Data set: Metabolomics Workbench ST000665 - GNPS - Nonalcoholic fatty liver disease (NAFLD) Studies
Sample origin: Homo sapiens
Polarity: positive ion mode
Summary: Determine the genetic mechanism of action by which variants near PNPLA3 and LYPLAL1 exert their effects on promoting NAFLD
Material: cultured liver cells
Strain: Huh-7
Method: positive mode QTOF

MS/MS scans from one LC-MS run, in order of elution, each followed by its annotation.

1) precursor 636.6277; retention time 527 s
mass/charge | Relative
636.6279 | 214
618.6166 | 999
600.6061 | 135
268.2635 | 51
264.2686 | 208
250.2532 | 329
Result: Ion formula C41H82NO3+; adduct and structure open. Likely class: Sphingolipids.
Fragment ions: 250.2532: C17H32N+; 264.2686: C18H34N+; 268.2635: C17H34NO+; 600.6061: C41H78NO+ (2 H2O lost); 618.6166: C41H80NO2+ (H2O lost); 636.6279: C41H82NO3+ precursor

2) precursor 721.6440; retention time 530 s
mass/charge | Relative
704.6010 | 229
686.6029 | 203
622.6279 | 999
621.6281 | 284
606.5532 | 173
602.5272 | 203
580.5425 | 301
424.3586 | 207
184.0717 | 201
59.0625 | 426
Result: Ion formula C44H85N2O5+; adduct and structure open. Another ion of the same compound would help confirm this.
Fragment ions: 602.5272: C39H70O4+•; 606.5532: C41H70N2O+•; 621.6281: C40H81N2O2+

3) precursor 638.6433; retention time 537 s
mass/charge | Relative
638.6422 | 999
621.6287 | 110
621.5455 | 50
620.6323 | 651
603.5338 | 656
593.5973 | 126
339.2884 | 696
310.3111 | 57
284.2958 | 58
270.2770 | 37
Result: Likely formula C41H83NO3 ([M+H]+, ion C41H84NO3+). Likely class: Sphingolipids.
Fragment ions: 284.2958: C18H38NO+; 310.3111: C20H40NO+; 339.2884: C21H39O3+; 620.6323: C41H82NO2+ (H2O lost); 638.6422: C41H84NO3+ precursor
